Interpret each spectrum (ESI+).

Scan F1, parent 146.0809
82.0654 (100) = C5H8N+
100.0758 (83) = C5H10NO+
146.0810 (13) = precursor
84.0807 (12) = C5H10N+
144.1037 (4)
101.0797 (3)
83.0674 (3)
67.0423 (3)
72.0819 (3)
84.0447 (2)
ID: The ion is C6H12NO3+. Retention time: 18 s.

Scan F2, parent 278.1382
140.1068 (100) = C8H14NO+
278.1386 (60) = precursor
121.0280 (18) = C7H5O2+
152.1067 (16) = C9H14NO+
122.0968 (15) = C8H12N+
141.1101 (10)
120.0811 (7) = C8H10N+
185.1057 (6)
231.1097 (5)
91.0545 (4)
168.0794 (3)
105.0715 (3)
137.0598 (3)
276.1288 (3)
186.0937 (2)
144.0803 (2)
ID: C15H20NO4+; most likely C15H19NO4 as [M+H]+. No structure assigned. Retention time: 75 s.

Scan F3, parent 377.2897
153.1270 (100) = C10H17O+
135.1161 (64) = C10H15+
107.0850 (15) = C8H11+
171.1378 (14) = C10H19O2+
95.0854 (14) = C7H11+
154.1313 (11)
97.0645 (10) = C6H9O+
93.0698 (8) = C7H9+
136.1190 (6)
109.1001 (6) = C8H13+
172.1435 (2)
81.0710 (2)
ID: The ion is C20H41O6+. Retention time: 120 s.
Chance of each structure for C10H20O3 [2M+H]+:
p-Menthane-1,2,8-triol, CC(C)(O)C1CCC(C)(O)C(O)C1 0.17
Mullilam diol, CC(C)C1(O)CCC(C)(O)C(O)C1 0.07
4-(2-hydroxypropan-2-yl)-1-methylcyclohexane-1,3-diol, CC1(O)CCC(C(C)(C)O)C(O)C1 0.03
not listed 0.73

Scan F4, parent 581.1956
145.0318 (100) = C6H9O2S+
291.1007 (98)
162.0582 (44) = C6H12NO2S+
292.1038 (13)
274.0751 (9)
146.0348 (9)
228.0691 (9) = C10H14NO3S+
130.0492 (8) = C5H8NO3+
293.0974 (6)
147.0282 (3)
163.0609 (3)
84.0437 (3)
ID: The ion is C22H37N4O10S2+. Retention time: 48 s.

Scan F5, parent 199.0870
181.0761 (100) = C12H9N2+
154.0639 (63) = C11H8N+
156.0787 (26)
129.0698 (15) = C10H9+
155.0660 (14)
182.0815 (8)
115.0546 (5) = C9H7+
199.0846 (5) = precursor
70.0653 (5)
128.0600 (5)
ID: C12H11N2O+; most likely C12H10N2O as [M+H]+. No structure assigned. Retention time: 182 s.
Chance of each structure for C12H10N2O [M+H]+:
OCc1nccc2c1[nH]c1ccccc12 0.16
9H-pyrido[3,4-b]indol-3-ylmethanol, OCc1cc2c(cn1)[nH]c1ccccc12 0.06
not listed 0.78

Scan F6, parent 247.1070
156.0808 (100) = C11H10N+
129.0691 (19) = C10H9+
144.0805 (18) = C10H10N+
130.0647 (16) = C9H8N+
174.0911 (15) = C11H12NO+
132.0835 (12)
157.0843 (11)
170.0601 (11) = C11H8NO+
120.0798 (7) = C8H10N+
158.0941 (7)
160.0787 (7)
184.0744 (6) = C12H10NO+
146.0585 (5)
168.0834 (5)
230.0828 (5)
131.0492 (5) = C9H7O+
200.0928 (4)
118.0656 (4) = C8H8N+
155.0744 (4)
172.0704 (4)
112.0247 (4)
188.0711 (4)
186.0879 (4)
230.0456 (4)
173.0845 (3)
ID: C13H15N2O3+; most likely C13H14N2O3 as [M+H]+. No structure assigned. Retention time: 87 s.
Chance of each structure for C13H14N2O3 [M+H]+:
O=C(O)C1Cc2c([nH]c3ccccc23)C(CO)N1 0.38
3-(2-acetyl-1H-indol-3-yl)-2-aminopropanoic acid, CC(=O)c1[nH]c2ccccc2c1CC(N)C(=O)O 0.04
3-(3-acetylindol-3-yl)-2-aminopropanoic acid, CC(=O)C1(CC(N)C(=O)O)C=Nc2ccccc21 0.03
not listed 0.55

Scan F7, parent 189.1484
107.0853 (100) = C8H11+
93.0699 (59) = C7H9+
135.1176 (51)
109.1009 (37) = C8H13+
91.0540 (26) = C7H7+
97.0648 (15) = C6H9O+
105.0447 (13)
95.0856 (13) = C7H11+
105.0696 (12) = C8H9+
119.0603 (12)
79.0549 (11) = C6H7+
81.0699 (10) = C6H9+
153.1261 (10)
95.0495 (6) = C6H7O+
69.0692 (6) = C5H9+
136.1208 (5)
108.0892 (5)
94.0757 (3)
120.0914 (3)
109.0647 (3)
111.0819 (3)
77.0376 (3)
67.0539 (3)
133.1001 (2)
92.0572 (2)
ID: C10H21O3+; most likely C10H20O3 as [M+H]+. No structure assigned. Retention time: 213 s.

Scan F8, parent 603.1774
313.0826 (100)
162.0577 (37) = C6H12NO2S+
291.1013 (29)
145.0310 (26) = C6H9O2S+
184.0393 (20)
152.0310 (18)
314.0864 (13)
295.0715 (11)
315.0773 (10)
167.0122 (7)
292.0970 (5)
130.0470 (4) = C3H9NNaO3+
601.1940 (4)
268.0630 (4)
293.0915 (4)
185.0437 (4)
296.0698 (4)
ID: The ion is C22H36N4NaO10S2+. Retention time: 68 s.

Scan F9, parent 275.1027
184.0753 (100) = C12H10NO+
156.0807 (49) = C11H10N+
202.0866 (49) = C12H12NO2+
159.0916 (17) = C10H11N2+
185.0786 (15)
168.0809 (14) = C12H10N+
129.0694 (10) = C10H9+
118.0649 (8) = C8H8N+
130.0648 (8) = C9H8N+
157.0845 (7)
194.0593 (6) = C13H8NO+
212.0706 (5) = C13H10NO2+
240.0635 (5)
183.0909 (4) = C12H11N2+
203.0884 (4)
198.0548 (4)
167.0733 (4)
188.0714 (4)
170.0604 (4)
166.0655 (3)
185.1074 (3)
154.0648 (3)
142.0652 (3)
169.0826 (3)
155.0682 (2)
ID: Level 4: C14H14N2O4 | [M+H]+. Retention time: 183 s.

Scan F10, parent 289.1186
170.0959 (100) = C12H12N+
216.1013 (27) = C13H14NO2+
180.0803 (16) = C13H10N+
226.0856 (11) = C14H12NO2+
171.0992 (10)
168.0829 (10)
182.0948 (10)
188.0726 (8)
212.0703 (7) = C13H10NO2+
146.0564 (7)
130.0617 (6)
272.0883 (6)
131.0716 (5)
211.0917 (5)
208.0777 (5)
169.0858 (5)
138.0961 (4)
144.0858 (4)
210.0821 (4)
242.1221 (4)
117.0540 (4)
181.0918 (4)
ID: C15H17N2O4+; most likely C15H16N2O4 as [M+H]+. No structure assigned. Retention time: 164 s.
Chance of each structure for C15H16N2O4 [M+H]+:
O=C(O)CCC1NC(C(=O)O)Cc2c1[nH]c1ccccc21 0.49
O=C(O)CCC1(C(=O)O)NCCc2c1[nH]c1ccccc21 0.09
not listed 0.42

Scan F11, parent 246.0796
142.0318 (100) = C6H8NOS+
145.0309 (67) = C6H9O2S+
114.0369 (23) = C5H8NS+
182.0634 (12) = C9H12NOS+
228.0697 (11)
188.0378 (10) = C7H10NO3S+
144.0257 (8)
73.0109 (8) = C3H5S+
108.0442 (7) = C6H6NO+
154.0487 (7) = C7H8NO3+
180.1030 (7)
228.1037 (7)
99.0265 (6) = C5H7S+
80.0488 (6) = C5H6N+
120.0779 (6)
172.8600 (6)
ID: Ion formula probably C10H16NO4S+. Retention time: 76 s.

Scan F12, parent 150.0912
150.0909 (100) = precursor
109.0519 (22) = C6H7NO+•
108.0447 (21) = C6H6NO+
120.0439 (18) = C7H6NO+
126.0552 (15)
80.0498 (6) = C5H6N+
122.0605 (6) = C7H8NO+
134.0607 (5) = C8H8NO+
110.0568 (2)
117.0578 (2)
135.0294 (2)
105.0433 (1)
135.0701 (1)
104.0487 (1) = C7H6N+
ID: The ion is C9H12NO+. Retention time: 26 s.

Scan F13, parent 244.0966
103.0543 (100) = C8H7+
182.0961 (76) = C13H12N+
168.0803 (62) = C12H10N+
167.0730 (50) = C12H9N+•
107.0491 (44) = C7H7O+
172.1126 (41) = C12H14N+
157.0884 (39) = C11H11N+•
96.0443 (36) = C5H6NO+
144.0798 (26) = C10H10N+
183.1000 (24)
131.0504 (23)
79.0549 (22) = C6H7+
156.0810 (20) = C11H10N+
130.0644 (20) = C9H8N+
170.0954 (15) = C12H12N+
169.0865 (14)
244.0959 (13) = precursor
143.0714 (11)
228.1030 (11)
104.0586 (11)
155.0724 (10) = C11H9N+•
171.1044 (9)
131.0700 (9)
105.0457 (9)
186.0903 (8) = C12H12NO+
146.0605 (8) = C9H8NO+
173.1156 (8)
210.0897 (7)
ID: C14H14NO3+; most likely C14H13NO3 as [M+H]+. No structure assigned. Retention time: 163 s.
Chance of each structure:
3-phenyl-2-pyridin-2-yloxypropanoic acid, O=C(O)C(Cc1ccccc1)Oc1ccccn1 as [M+H]+ 0.15
2-(2-formylpyrrol-1-yl)-3-phenylpropanoic acid, O=Cc1cccn1C(Cc1ccccc1)C(=O)O as [M+H]+ 0.06
2-(3-hydroxypyridin-1-ium-1-yl)-3-phenylpropanoate, O=C(O)C(Cc1ccccc1)[n+]1cccc(O)c1 as [M]+ 0.04
3-(4-oxo-1-pyridinyl)-2-phenylpropanoic acid, O=C(O)C(Cn1ccc(=O)cc1)c1ccccc1 as [M+H]+ 0.04
not listed 0.71

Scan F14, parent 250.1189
204.1128 (100) = C11H14N3O+
205.1156 (13)
250.1192 (12) = precursor
176.1179 (5) = C10H14N3+
134.0960 (4)
95.0629 (3)
232.0889 (2)
ID: Ion formula probably C12H16N3O3+. Retention time: 172 s.

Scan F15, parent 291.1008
145.0322 (100) = C6H9O2S+
147.0468 (58) = C6H11O2S+
84.0443 (33) = C4H6NO+
130.0491 (16) = C5H8NO3+
173.0930 (12)
200.0809 (11)
172.0864 (10)
146.0353 (9)
162.0543 (9) = C9H8NO2+
145.0763 (8) = C9H9N2+
99.0254 (7) = C5H7S+
86.9881 (7)
136.0774 (6)
73.0117 (6)
157.0657 (6)
104.9979 (5)
182.0629 (5) = C9H12NOS+
123.0443 (5) = C7H7O2+
84.0813 (5) = C5H10N+
ID: C11H19N2O5S+; most likely C11H18N2O5S as [M+H]+. No structure assigned. Class: Carboxylic acids and derivatives. Retention time: 77 s.
Chance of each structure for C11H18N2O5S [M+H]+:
CC=CSCC(NC(=O)CCC(N)C(=O)O)C(=O)O 0.50
not listed 0.50

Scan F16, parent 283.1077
146.0599 (100) = C9H8NO+
188.0711 (34) = C11H10NO2+
144.0800 (30) = C10H10N+
118.0650 (25) = C8H8N+
170.0604 (17) = C11H8NO+
143.0717 (10)
189.0721 (7)
147.0634 (7)
142.0660 (5)
119.0684 (4)
221.1635 (4)
117.0696 (3)
145.0845 (3)
96.0447 (3)
160.0823 (2)
ID: The ion is C16H15N2O3+. Retention time: 162 s.
Chance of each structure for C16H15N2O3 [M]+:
O=C(O)C(Cc1c[nH]c2ccccc12)[n+]1cccc(O)c1 (in silico) 0.23
not listed 0.77

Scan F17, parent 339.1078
177.0545 (100) = C10H9O3+
145.0275 (38) = C9H5O2+
178.0582 (12)
198.1153 (5)
146.0296 (5)
117.0292 (4)
149.0588 (3)
190.0868 (3)
ID: The ion is C16H19O8+. Retention time: 161 s.

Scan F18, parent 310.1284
120.0806 (100) = C8H10N+
136.0750 (75) = C8H10NO+
132.0808 (66) = C9H10N+
264.1223 (44) = C14H18NO4+
165.0545 (39) = C9H9O3+
166.0867 (38) = C9H12NO2+
123.0428 (37) = C7H7O2+
202.0860 (24) = C12H12NO2+
292.1169 (23) = C15H18NO5+
246.1129 (20) = C14H16NO3+
147.0428 (19) = C9H7O2+
119.0498 (17) = C8H7O+
144.0803 (16) = C10H10N+
130.0520 (15)
182.0839 (13)
161.0686 (13)
105.0694 (12) = C8H9+
162.0909 (11) = C10H12NO+
310.1305 (10) = precursor
112.0392 (10) = C5H6NO2+
308.1506 (9)
91.0553 (9)
87.0315 (8)
265.1275 (7)
107.0504 (7)
103.0538 (7) = C8H7+
131.0490 (7) = C9H7O+
198.0921 (7)
ID: The ion is C15H20NO6+. Retention time: 33 s.
Chance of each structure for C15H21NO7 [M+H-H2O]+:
O=CC(NC(Cc1ccccc1)C(=O)O)C(O)C(O)C(O)CO 0.27
not listed 0.73

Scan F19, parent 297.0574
150.9877 (100) = C4H7O2S2+
84.0444 (82) = C4H6NO+
120.0109 (41) = C3H6NO2S+
120.0808 (36) = C8H10N+
130.0512 (35)
78.9671 (31) = CH3S2+
186.0210 (19) = C7H8NO3S+
168.0131 (17)
234.1128 (17)
212.1035 (13)
234.0251 (13) = C8H12NO3S2+
122.0082 (11)
131.0566 (10)
232.0260 (10) = C8H10NO5S+
262.1075 (10)
156.0797 (8)
152.9798 (8)
166.0967 (8)
252.1262 (8)
129.0675 (7)
211.0930 (7)
199.0692 (7)
103.0541 (6) = C8H7+
102.0556 (6) = C4H8NO2+
205.1324 (6)
74.0057 (6) = C2H4NS+
278.1409 (6)
267.1317 (5)
ID: C9H17N2O5S2+; most likely C9H16N2O5S2 as [M+H]+. No structure assigned. Retention time: 40 s.
Chance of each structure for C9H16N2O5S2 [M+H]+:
CSSCC(NC(=O)CCC(N)C(=O)O)C(=O)O (in silico) 0.22
not listed 0.78

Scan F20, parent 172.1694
81.0702 (100) = C6H9+
95.0857 (45) = C7H11+
137.1319 (32) = C10H17+
79.0544 (22) = C6H7+
154.1574 (12)
82.0740 (10)
98.0959 (9) = C6H12N+
170.0815 (8)
109.1010 (7) = C8H13+
93.0705 (5) = C7H9+
96.0849 (5)
105.0457 (5)
86.0977 (4)
ID: The ion is C10H22NO+. Retention time: 182 s.

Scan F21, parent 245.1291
182.0965 (100) = C13H12N+
168.0802 (76) = C12H10N+
172.1114 (63) = C12H14N+
167.0728 (52) = C12H9N+•
157.0885 (37) = C11H11N+•
130.0649 (26) = C9H8N+
144.0801 (25) = C10H10N+
170.0971 (19)
156.0800 (18) = C11H10N+
183.1006 (17)
169.0867 (14)
228.1033 (14)
143.0728 (13) = C10H9N+•
158.0946 (13)
146.0603 (10) = C9H8NO+
210.0907 (10) = C14H12NO+
131.0710 (10)
86.0969 (10) = C5H12N+
155.0718 (9)
118.0654 (8) = C8H8N+
171.1006 (8)
186.0901 (7) = C12H12NO+
173.1143 (7)
195.0915 (6) = C13H11N2+
184.1096 (6)
154.0648 (5) = C11H8N+
188.0710 (5) = C11H10NO2+
132.1000 (5)
ID: C14H17N2O2+; most likely C14H16N2O2 as [M+H]+. No structure assigned. Retention time: 200 s.
Chance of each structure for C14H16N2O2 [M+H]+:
CC1(C)NC(C(=O)O)Cc2c1[nH]c1ccccc21 0.36
CCC1NC(C(=O)O)Cc2c1[nH]c1ccccc21 0.18
not listed 0.46

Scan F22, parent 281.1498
136.0754 (100) = C8H10NO+
119.0487 (18) = C8H7O+
123.0777 (15)
120.0808 (10) = C8H10N+
91.0546 (9) = C7H7+
137.0787 (6)
238.1178 (5)
72.0810 (4) = C4H10N+
165.0546 (4) = C9H9O3+
123.0427 (3)
211.0954 (3)
122.0693 (2)
162.0913 (2)
107.0493 (2)
156.0819 (2)
220.1094 (2)
84.0444 (2)
103.0548 (2)
ID: C14H21N2O4+; most likely C14H20N2O4 as [M+H]+. No structure assigned. Retention time: 38 s.
Chance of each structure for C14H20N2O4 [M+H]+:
CCCC(N)C(=O)NC(Cc1ccc(O)cc1)C(=O)O 0.11
Tyrosyl-Valine, CC(C)C(NC(=O)C(N)Cc1ccc(O)cc1)C(=O)O 0.05
CCC(CN)C(=O)NC(Cc1ccc(O)cc1)C(=O)O 0.03
not listed 0.81

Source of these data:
Source given for the study: food metagenome
MS platform: maXis
Material: food
Extract: ethanol-water
Method: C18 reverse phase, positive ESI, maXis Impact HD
Title: GFOP - Food - Plate1-26;28
Tags: Food, Global FoodOmics, GFOP, Beverage
